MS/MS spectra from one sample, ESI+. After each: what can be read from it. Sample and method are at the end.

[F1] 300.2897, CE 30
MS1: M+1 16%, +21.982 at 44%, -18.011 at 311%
**strong [50-100%]** 282.279 [C18H36NO+ (loss of H2O)]
**medium [10-50%]** 57.070 [C4H9+],69.070 [C5H9+],81.070 [C6H9+],83.086 [C6H11+],89.060,97.101 [C7H13+],109.102 [C8H13+ (loss of C10H25NO2)],265.254,300.289 [C18H38NO2+ (precursor)]
Result: Ion formula C18H38NO2+; adduct and structure open. Estimated probability 1.00. RT = 808 s.
Possible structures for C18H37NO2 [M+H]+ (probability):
- 3-dehydro-sphinganine, CCCCCCCCCCCCCCCC(=O)C(N)CO 10%
- none of these 90%

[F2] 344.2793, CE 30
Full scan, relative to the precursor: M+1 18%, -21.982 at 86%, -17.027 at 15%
**strong [50-100%]** 76.040 [C2H6NO2+],326.269 [C19H36NO3+ (loss of H2O)]
**medium [10-50%]** 57.071 [C4H9+],69.070 [C5H9+],71.086 [C5H11+],85.101 [C6H13+],97.101 [C7H13+],129.988,344.280 [C19H38NO4+ (precursor)]
**weak [0-10%]** 83.086 [C6H11+]
Result: Ion formula C19H38NO4+; adduct and structure open. Estimated probability 1.00. RT = 832 s

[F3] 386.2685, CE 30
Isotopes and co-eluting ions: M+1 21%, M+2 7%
**strong [50-100%]** 386.268 [C24H36NO3+ (precursor)]
**medium [10-50%]** 86.097 [C5H12N+],123.044 [C7H7O2+],137.059 [C8H9O2+]
**weak [0-10%]** 69.070 [C5H9+],84.081 [C5H10N+],112.076 [C6H10NO+],149.060 [C9H9O2+],163.075 [C10H11O2+],264.233 [C17H30NO+ (loss of C7H6O2)]
Result: Tentative composition C24H36NO3+. Estimated probability 0.85. RT = 805 s

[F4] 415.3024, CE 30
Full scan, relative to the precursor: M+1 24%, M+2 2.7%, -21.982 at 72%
**strong [50-100%]** 415.303 [C21H44NaO6+ (precursor)]
**weak [0-10%]** 59.050 [C3H7O+],67.912,119.086 [C9H11+]
Result: C21H44NaO6+; most likely C21H44O6 as [M+Na]+. No structure assigned. Likely class: Organooxygen compounds. This ion alone may not settle the call. Estimated probability 0.91. RT = 828 s

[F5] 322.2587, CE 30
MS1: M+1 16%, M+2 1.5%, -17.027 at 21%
**strong [50-100%]** 103.039 [C4H7O3+],147.065 [C6H11O4+ (loss of C10H25NO)],165.076 [C6H13O5+ (loss of C10H23N)]
**medium [10-50%]** 71.086 [C5H11+],85.101 [C6H13+],87.044 [C4H7O2+],89.060 [C4H9O2+],107.070 [C4H11O3+],119.070 [C5H11O3+],287.222 [C16H31O4+ (loss of H2O + NH3)]
Result: C16H36NO5+; most likely C16H32O5 as [M+NH4]+. No structure assigned. Estimated probability 0.96. RT = 809 s.
Possible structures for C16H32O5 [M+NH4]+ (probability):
- 2-[2-(2-decoxyethoxy)ethoxy]acetic acid, CCCCCCCCCCOCCOCCOCC(=O)O (in silico) 13%
- none of these 87%

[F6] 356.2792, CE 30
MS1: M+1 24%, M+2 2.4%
**strong [50-100%]** 227.128 [C12H19O4+ (loss of C8H19N)]
**medium [10-50%]** 57.070 [C4H9+],89.060,121.065 [C8H9O+],165.091 [C10H13O2+ (loss of C10H25NO2)]
**weak [0-10%]** 93.070 [C7H9+],133.086,139.075,228.131,356.280 [C20H38NO4+ (precursor)]
Result: Ion formula C20H38NO4+; adduct and structure open. Likely class: Benzene and substituted derivatives. Estimated probability 1.00. RT = 819 s

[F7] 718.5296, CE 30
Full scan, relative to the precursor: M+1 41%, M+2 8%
**strong [50-100%]** 89.060 [C4H9O2+]
**medium [10-50%]** 57.070 [C4H9+],59.050 [C3H7O+],71.086 [C5H11+],85.101 [C6H13+],87.044 [C4H7O2+],117.091 [C6H13O2+],133.086 [C6H13O3+],177.112 [C8H17O4+],718.531 [C35H76NO13+ (precursor)]
Result: C35H76NO13+; most likely C35H72O13 as [M+NH4]+. No structure assigned. Likely class: Organooxygen compounds. Estimated probability 0.97. RT = 821 s.
Possible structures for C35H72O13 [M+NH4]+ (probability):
- CCCCCCCCCCCOCCOCCOCCOCCOCCOCCOCCOCCOCCOCCOCCOCCO 48%
- none of these 52%

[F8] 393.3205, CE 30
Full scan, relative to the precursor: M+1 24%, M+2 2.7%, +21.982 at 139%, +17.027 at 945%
**strong [50-100%]** 89.060
**medium [10-50%]** 57.071 [C4H9+],71.086 [C5H11+],85.101 [C6H13+],133.086,177.112,253.165 [C11H25O6+ (loss of C10H20)]
**weak [0-10%]** 59.050 [C3H7O+],141.164 [C10H21+],393.322 [C21H45O6+ (precursor)]
Result: Ion formula C21H45O6+; adduct and structure open. Estimated probability 1.00. RT = 829 s

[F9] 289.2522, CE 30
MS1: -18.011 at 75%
**strong [50-100%]** 289.253 [C20H33O+ (precursor)]
**medium [10-50%]** 81.070 [C6H9+],95.085 [C7H11+ (loss of C13H22O)],107.086 [C8H11+ (loss of C12H22O)],109.101 [C8H13+ (loss of C12H20O)],121.101 [C9H13+ (loss of C11H20O)],135.117 [C10H15+ (loss of C10H18O)],149.133 [C11H17+ (loss of C9H16O)],231.211 [C17H27+ (loss of C3H6O)],271.242 [C20H31+ (loss of H2O)]
Result: C20H33O+; most likely C20H32O as [M+H]+. No structure assigned. Estimated probability 0.80. RT = 817 s

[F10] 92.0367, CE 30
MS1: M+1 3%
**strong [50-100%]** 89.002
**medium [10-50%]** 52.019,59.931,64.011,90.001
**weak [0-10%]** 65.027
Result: Not annotated. RT = 820 s

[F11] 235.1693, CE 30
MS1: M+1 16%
**strong [50-100%]** 235.169 [C15H23O2+ (precursor)]
**medium [10-50%]** 57.071 [C4H9+ (loss of C11H14O2)],179.107 [C11H15O2+ (loss of C4H8)]
**weak [0-10%]** 81.070,95.086 [C7H11+ (loss of C8H12O2)],121.101,123.044 [C7H7O2+ (loss of C8H16)],180.110,217.195,219.139
Result: Ion formula C15H23O2+; adduct and structure open. Estimated probability 1.00. RT = 808 s

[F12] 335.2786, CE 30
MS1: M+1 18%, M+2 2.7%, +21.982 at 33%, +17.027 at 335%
**strong [50-100%]** 89.060,195.123 [C8H19O5+ (loss of C10H20)]
**medium [10-50%]** 57.070 [C4H9+],71.086 [C5H11+],85.101 [C6H13+],133.086,335.279 [C18H39O5+ (precursor)]
**weak [0-10%]** 107.070 [C4H11O3+],151.096 [C6H15O4+ (loss of C12H24O)],177.112
Result: Ion formula C18H39O5+; adduct and structure open. Estimated probability 1.00. RT = 812 s

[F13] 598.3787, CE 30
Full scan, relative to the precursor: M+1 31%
**strong [50-100%]** 97.028 [C5H5O2+],401.290 [C22H41O6+ (loss of C6H15NO6)]
**medium [10-50%]** 57.071 [C4H9+],59.050 [C3H7O+],71.086 [C5H11+],89.060 [C4H9O2+],99.044 [C5H7O2+],127.039 [C6H7O3+],145.050 [C6H9O4+],239.237 [C16H31O+]
Result: C28H56NO12+; most likely C28H52O12 as [M+NH4]+. No structure assigned. Estimated probability 0.96. RT = 811 s

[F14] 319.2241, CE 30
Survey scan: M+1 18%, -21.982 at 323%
**strong [50-100%]** 319.225 [C18H32NaO3+ (precursor)]
**weak [0-10%]** 57.071 [C4H9+],59.050 [C3H7O+],71.086 [C5H11+],103.039 [C4H7O3+],141.848
Result: Ion formula C18H32NaO3+; adduct and structure open. This ion alone may not settle the call. Estimated probability 0.98. RT = 827 s

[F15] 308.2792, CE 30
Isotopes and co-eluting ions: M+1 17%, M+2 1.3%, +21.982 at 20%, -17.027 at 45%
**strong [50-100%]** 89.060,151.096 [C6H15O4+ (loss of C10H23N)]
**medium [10-50%]** 57.070 [C4H9+],71.086 [C5H11+],85.101 [C6H13+],133.086,291.253 [C16H35O4+ (loss of NH3)]
**weak [0-10%]** 107.070 [C4H11O3+],152.100
Result: C16H38NO4+; most likely C16H34O4 as [M+NH4]+. No structure assigned. Likely class: Organooxygen compounds. Estimated probability 0.97. RT = 812 s.
Possible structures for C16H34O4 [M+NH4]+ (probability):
- 2-[2-(2-decoxyethoxy)ethoxy]ethanol, CCCCCCCCCCOCCOCCOCCO 49%
- 2-[2-[2-(8-methylnonoxy)ethoxy]ethoxy]ethanol, CC(C)CCCCCCCOCCOCCOCCO 14%
- 2-[2-[2-(3-methylnonoxy)ethoxy]ethoxy]ethanol, CCCCCCC(C)CCOCCOCCOCCO 6%
- 2-[2-[2-(7-methylnonoxy)ethoxy]ethoxy]ethanol, CCC(C)CCCCCCOCCOCCOCCO 4%
- none of these 27%

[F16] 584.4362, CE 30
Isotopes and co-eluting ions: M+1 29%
**strong [50-100%]** 101.060 [C5H9O2+]
**medium [10-50%]** 57.070 [C4H9+],71.086 [C5H11+],85.101 [C6H13+],89.060 [C4H9O2+],584.437 [C29H62NO10+ (precursor)]
**weak [0-10%]** 57.034 [C3H5O+],87.044 [C4H7O2+],133.086 [C6H13O3+],145.086 [C7H13O3+]
Result: C29H62NO10+; most likely C29H58O10 as [M+NH4]+. No structure assigned. Estimated probability 0.93. RT = 832 s

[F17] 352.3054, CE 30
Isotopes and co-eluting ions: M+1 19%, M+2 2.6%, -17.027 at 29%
**strong [50-100%]** 89.060,195.123 [C8H19O5+ (loss of C10H23N)],335.279 [C18H39O5+ (loss of NH3)]
**medium [10-50%]** 57.070 [C4H9+],71.086 [C5H11+],85.101 [C6H13+],133.086
**weak [0-10%]** 107.070 [C4H11O3+],151.096 [C6H15O4+],177.112
Result: C18H42NO5+; most likely C18H38O5 as [M+NH4]+. No structure assigned. Estimated probability 0.97. RT = 811 s.
Possible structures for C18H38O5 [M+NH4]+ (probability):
- 2-[2-[2-(2-decoxyethoxy)ethoxy]ethoxy]ethanol, CCCCCCCCCCOCCOCCOCCOCCO 37%
- 2-[2-[2-[2-(8-methylnonoxy)ethoxy]ethoxy]ethoxy]ethanol, CC(C)CCCCCCCOCCOCCOCCOCCO 5%
- none of these 58%

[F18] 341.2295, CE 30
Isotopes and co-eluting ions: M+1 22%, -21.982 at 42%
**strong [50-100%]** 341.230 [C17H34NaO5+ (precursor)]
**weak [0-10%]** 59.050 [C3H7O+],81.070 [C6H9+],87.044 [C4H7O2+],89.060,133.086,143.031 [C4H8NaO4+ (loss of C13H26O)],177.112
Result: C17H34NaO5+; most likely C17H34O5 as [M+Na]+. No structure assigned. This ion alone may not settle the call. Estimated probability 0.92. RT = 829 s

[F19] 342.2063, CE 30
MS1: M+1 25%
**strong [50-100%]** 135.044 [C8H7O2+],342.207 [C21H28NO3+ (precursor)]
**medium [10-50%]** 86.097 [C5H12N+],112.076 [C6H10NO+],229.123 [C15H17O2+ (loss of C6H11NO)]
**weak [0-10%]** 69.070 [C5H9+],98.096 [C6H12N+],131.049 [C9H7O+],161.060 [C10H9O2+ (loss of C11H19NO)],199.112 [C14H15O+ (loss of C7H13NO2)]
Result: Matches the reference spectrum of Pipernonaline. Formula C21H27NO3, ion [M+H]+, structure O=C(C=CCCCCC=Cc1ccc2c(c1)OCO2)N1CCCCC1. RT = 807 s

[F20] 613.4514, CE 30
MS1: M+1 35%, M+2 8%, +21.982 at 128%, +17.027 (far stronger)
**strong [50-100%]** 89.060 [C4H9O2+]
**medium [10-50%]** 57.071 [C4H9+],59.050 [C3H7O+],71.086 [C5H11+],85.101 [C6H13+],87.044 [C4H7O2+],117.091 [C6H13O2+],133.086 [C6H13O3+],141.164 [C10H21+],177.112 [C8H17O4+]
Result: C31H65O11+; most likely C31H64O11 as [M+H]+. No structure assigned. Estimated probability 0.96. RT = 825 s.
Possible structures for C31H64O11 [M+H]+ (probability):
- CCCCCCCCCCCOCCOCCOCCOCCOCCOCCOCCOCCOCCOCCO 17%
- CCCCCCCCCCOCCCOCCOCCOCCOCCOCCOCCOCCOCCOCCO (in silico) 6%
- CCCCCCCCCCOCC(C)OCCOCCOCCOCCOCCOCCOCCOCCOCCO (in silico) 3%
- none of these 74%

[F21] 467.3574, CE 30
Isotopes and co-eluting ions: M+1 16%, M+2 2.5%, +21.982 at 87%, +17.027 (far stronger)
**strong [50-100%]** 89.060 [C4H9O2+],133.086 [C6H13O3+]
**medium [10-50%]** 57.071 [C4H9+],71.086 [C5H11+],85.101 [C6H13+],177.112 [C8H17O4+],327.202 [C14H31O8+ (loss of C10H20)]
**weak [0-10%]** 221.138,239.149,467.358 [C24H51O8+ (precursor)]
Result: C24H51O8+; most likely C24H50O8 as [M+H]+. No structure assigned. Likely class: Organooxygen compounds. Estimated probability 0.97. RT = 815 s.
Possible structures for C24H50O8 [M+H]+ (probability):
- CCCCCCCCCCOCCOCCOCCOCCOCCOCCOCCO 47%
- none of these 53%

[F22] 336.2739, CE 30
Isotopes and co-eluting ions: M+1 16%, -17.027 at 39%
**strong [50-100%]** 71.086 [C5H11+],85.101 [C6H13+],103.039 [C4H7O3+],179.091 [C7H15O5+ (loss of C10H23N)]
**medium [10-50%]** 57.070 [C4H9+],59.050 [C3H7O+],121.049 [C4H9O4+],141.164 [C10H21+ (loss of C7H17NO5)],161.081 [C7H13O4+ (loss of C10H25NO)]
**weak [0-10%]** 75.044 [C3H7O2+]
Result: C17H38NO5+; most likely C17H34O5 as [M+NH4]+. No structure assigned. Estimated probability 0.99. RT = 829 s

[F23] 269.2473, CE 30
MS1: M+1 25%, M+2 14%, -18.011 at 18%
**strong [50-100%]** 57.070 [C4H9+],69.070 [C5H9+],71.086 [C5H11+ (loss of C12H22O2)],81.070 [C6H9+ (loss of C11H24O2)],83.086 [C6H11+ (loss of C11H22O2)],95.085 [C7H11+ (loss of C10H22O2)],97.101 [C7H13+ (loss of C10H20O2)],121.101 [C9H13+ (loss of C8H20O2)],135.117 [C10H15+ (loss of C7H18O2)],233.227 [C17H29+ (loss of 2 H2O)]
Result: Ion formula C17H33O2+; adduct and structure open. Estimated probability 1.00. RT = 818 s.
Possible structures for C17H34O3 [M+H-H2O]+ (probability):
- methyl 7-hydroxyhexadecanoate, CCCCCCCCCC(O)CCCCCC(=O)OC 7%
- methyl 10-hydroxyhexadecanoate, CCCCCCC(O)CCCCCCCCC(=O)OC 7%
- methyl 8-hydroxyhexadecanoate, CCCCCCCCC(O)CCCCCCC(=O)OC 6%
- methyl 6-hydroxyhexadecanoate, CCCCCCCCCCC(O)CCCCC(=O)OC 5%
- methyl 9-hydroxyhexadecanoate, CCCCCCCC(O)CCCCCCCC(=O)OC 3%
- none of these 72%

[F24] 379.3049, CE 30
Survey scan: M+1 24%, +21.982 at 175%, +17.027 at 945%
**strong [50-100%]** 89.060 [C4H9O2+],133.086 [C6H13O3+],239.149 [C10H23O6+ (loss of C10H20)]
**medium [10-50%]** 57.070 [C4H9+],71.086 [C5H11+],85.101 [C6H13+],177.112 [C8H17O4+],379.307 [C20H43O6+ (precursor)]
**weak [0-10%]** 107.070 [C4H11O3+],151.097 [C6H15O4+]
Result: Ion formula C20H43O6+; adduct and structure open. Estimated probability 1.00. RT = 813 s

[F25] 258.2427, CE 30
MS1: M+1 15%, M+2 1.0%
**strong [50-100%]** 230.248 [C14H32NO+ (loss of CO)],258.243 [C15H32NO2+ (precursor)]
**medium [10-50%]** 57.071 [C4H9+],72.045 [C3H6NO+ (loss of C12H26O)],240.232 [C15H30NO+ (loss of H2O)]
**weak [0-10%]** 62.061 [C2H8NO+ (loss of C13H24O)],71.086 [C5H11+ (loss of C10H21NO2)],85.101 [C6H13+ (loss of C9H19NO2)],212.237 [C14H30N+ (loss of CH2O2)],231.251
Result: C15H32NO2+; most likely C15H31NO2 as [M+H]+. No structure assigned. Estimated probability 0.93. RT = 810 s.
Possible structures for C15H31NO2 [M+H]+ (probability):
- CCCCCCCCCCCCN(C=O)CCO (in silico) 20%
- none of these 80%

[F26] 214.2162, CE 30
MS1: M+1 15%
**strong [50-100%]** 214.217 [C13H28NO+ (precursor)]
**medium [10-50%]** 57.071 [C4H9+ (loss of C9H19NO)],71.086 [C5H11+ (loss of C8H17NO)]
**weak [0-10%]** 67.941,67.945,85.101 [C6H13+ (loss of C7H15NO)],88.076
Result: Ion formula C13H28NO+; adduct and structure open. Estimated probability 1.00. RT = 828 s

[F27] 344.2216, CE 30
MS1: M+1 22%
**strong [50-100%]** 86.097 [C5H12N+],135.044 [C8H7O2+],344.222 [C21H30NO3+ (precursor)]
**medium [10-50%]** 84.081 [C5H10N+ tetrahydropyridinium (piperidine type)],112.076 [C6H10NO+]
**weak [0-10%]** 69.070 [C5H9+],98.096 [C6H12N+],136.047,154.123 [C9H16NO+ (loss of C12H14O2)],222.185 [C14H24NO+ (loss of C7H6O2)]
Result: Piperolein B, C21H29NO3, [M+H]+, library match (level 2). SMILES O=C(CCCCCCC=Cc1ccc2c(c1)OCO2)N1CCCCC1. RT = 820 s

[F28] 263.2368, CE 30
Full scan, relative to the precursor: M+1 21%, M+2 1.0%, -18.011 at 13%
**strong [50-100%]** 81.070 [C6H9+ (loss of C12H22O)],95.086 [C7H11+ (loss of C11H20O)],245.226 [C18H29+ (loss of H2O)],263.237 [C18H31O+ (precursor)]
**medium [10-50%]** 67.055 [C5H7+ (loss of C13H24O)],93.070 [C7H9+ (loss of C11H22O)],109.101 [C8H13+ (loss of C10H18O)],121.101 [C9H13+ (loss of C9H18O)],123.117 [C9H15+ (loss of C9H16O)],133.101 [C10H13+ (loss of C8H18O)]
Result: Ion formula C18H31O+; adduct and structure open. Estimated probability 1.00. RT = 815 s

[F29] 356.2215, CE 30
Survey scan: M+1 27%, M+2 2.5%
**strong [50-100%]** 135.044 [C8H7O2+]
**medium [10-50%]** 57.071 [C4H9+],74.097 [C4H12N+],131.049 [C9H7O+],133.101 [C10H13+],135.117 [C10H15+],255.138 [C17H19O2+ (loss of C5H11NO)],356.222 [C22H30NO3+ (precursor)]
**weak [0-10%]** 161.060 [C10H9O2+ (loss of C12H21NO)],234.186 [C15H24NO+ (loss of C7H6O2)]
Result: Ion formula C22H30NO3+; adduct and structure open. Estimated probability 1.00. RT = 811 s

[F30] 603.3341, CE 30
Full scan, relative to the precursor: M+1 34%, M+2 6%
**strong [50-100%]** 603.335 [C28H52NaO12+ (precursor)]
**medium [10-50%]** 59.050 [C3H7O+],423.272 [C22H40NaO6+ (loss of C6H12O6)],441.282 [C22H42NaO7+ (loss of C6H10O5)]
**weak [0-10%]** 67.037,89.060 [C4H9O2+],117.091 [C6H13O2+],203.053 [C6H12NaO6+],424.276,442.286
Result: C28H52NaO12+; most likely C28H52O12 as [M+Na]+. No structure assigned. Estimated probability 0.93. RT = 814 s

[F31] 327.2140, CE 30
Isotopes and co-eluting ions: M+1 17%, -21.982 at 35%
**strong [50-100%]** 327.214 [C16H32NaO5+ (precursor)]
**weak [0-10%]** 89.060 [C4H9O2+],98.984,133.086 [C6H13O3+ (loss of C10H19NaO2)],174.992,251.000
Result: C16H32NaO5+; most likely C16H32O5 as [M+Na]+. No structure assigned. This ion alone may not settle the call. Estimated probability 0.92. RT = 809 s

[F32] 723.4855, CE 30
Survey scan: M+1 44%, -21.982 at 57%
**strong [50-100%]** 723.486 [C35H72NaO13+ (precursor)]
**medium [10-50%]** 59.050 [C3H7O+],87.044 [C4H7O2+],89.060 [C4H9O2+],133.086 [C6H13O3+]
**weak [0-10%]** 57.034 [C3H5O+],73.029 [C3H5O2+],110.036 [C6H6O2+•],117.091 [C6H13O2+],193.049 [C10H9O4+]
Result: C35H72NaO13+; most likely C35H72O13 as [M+Na]+. No structure assigned. This ion alone may not settle the call. Estimated probability 0.90. RT = 822 s

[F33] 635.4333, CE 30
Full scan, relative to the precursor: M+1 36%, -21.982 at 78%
**strong [50-100%]** 635.434 [C31H64NaO11+ (precursor)]
**weak [0-10%]** 59.050 [C3H7O+],73.029 [C3H5O2+],87.044 [C4H7O2+],89.060 [C4H9O2+],101.060 [C5H9O2+],110.036 [C6H6O2+•],117.091 [C6H13O2+],133.086 [C6H13O3+],193.050 [C10H9O4+]
Result: C31H64NaO11+; most likely C31H64O11 as [M+Na]+. No structure assigned. This ion alone may not settle the call. Estimated probability 0.90. RT = 825 s

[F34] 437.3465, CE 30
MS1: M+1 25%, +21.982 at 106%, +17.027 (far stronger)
**strong [50-100%]** 71.086 [C5H11+],85.101 [C6H13+],89.060 [C4H9O2+],133.086 [C6H13O3+]
**medium [10-50%]** 57.070 [C4H9+],59.050 [C3H7O+],87.044 [C4H7O2+],141.164 [C10H21+],177.112 [C8H17O4+],297.191 [C13H29O7+ (loss of C10H20)]
Result: Ion formula C23H49O7+; adduct and structure open. Estimated probability 1.00. RT = 828 s

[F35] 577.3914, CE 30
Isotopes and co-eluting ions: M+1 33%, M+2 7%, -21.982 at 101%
**strong [50-100%]** 577.392 [C28H58NaO10+ (precursor)]
**weak [0-10%]** 59.050 [C3H7O+],67.964,87.044 [C4H7O2+],89.060 [C4H9O2+],101.060 [C5H9O2+],117.091 [C6H13O2+],149.023 [C8H5O3+]
Result: C28H58NaO10+; most likely C28H58O10 as [M+Na]+. No structure assigned. This ion alone may not settle the call. Estimated probability 0.92. RT = 814 s

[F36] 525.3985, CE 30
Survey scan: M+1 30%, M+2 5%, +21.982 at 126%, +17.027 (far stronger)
**strong [50-100%]** 89.060 [C4H9O2+]
**medium [10-50%]** 57.071 [C4H9+],59.050 [C3H7O+],71.086 [C5H11+],85.101 [C6H13+],87.044 [C4H7O2+],133.086 [C6H13O3+],141.164 [C10H21+],177.112 [C8H17O4+]
**weak [0-10%]** 117.091 [C6H13O2+]
Result: C27H57O9+; most likely C27H56O9 as [M+H]+. No structure assigned. Estimated probability 0.98. RT = 828 s.
Possible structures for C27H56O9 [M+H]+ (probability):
- CCCCCCCCCCCOCCOCCOCCOCCOCCOCCOCCOCCO 43%
- none of these 57%

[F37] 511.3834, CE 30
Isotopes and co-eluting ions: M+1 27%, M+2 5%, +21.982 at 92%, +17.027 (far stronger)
**strong [50-100%]** 89.060 [C4H9O2+],133.086 [C6H13O3+]
**medium [10-50%]** 57.071 [C4H9+],71.086 [C5H11+],85.101 [C6H13+],177.112 [C8H17O4+],371.228 [C16H35O9+ (loss of C10H20)]
**weak [0-10%]** 87.044 [C4H7O2+],141.164,511.386 [C26H55O9+ (precursor)]
Result: Ion formula C26H55O9+; adduct and structure open. Likely class: Organooxygen compounds. Estimated probability 1.00. RT = 814 s

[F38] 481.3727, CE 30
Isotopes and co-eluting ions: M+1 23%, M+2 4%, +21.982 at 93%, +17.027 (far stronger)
**strong [50-100%]** 71.086 [C5H11+],85.101 [C6H13+],89.060 [C4H9O2+]
**medium [10-50%]** 57.071 [C4H9+],59.050 [C3H7O+],87.044 [C4H7O2+],133.086 [C6H13O3+],141.164 [C10H21+],177.112 [C8H17O4+]
**weak [0-10%]** 99.117 [C7H15+]
Result: C25H53O8+; most likely C25H52O8 as [M+H]+. No structure assigned. Estimated probability 0.94. RT = 826 s.
Possible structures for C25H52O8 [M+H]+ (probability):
- CCCCCCCCCCCOCCOCCOCCOCCOCCOCCOCCO 30%
- none of these 70%

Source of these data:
Instrument: Thermo Scientific Q Exactive Plus
Repository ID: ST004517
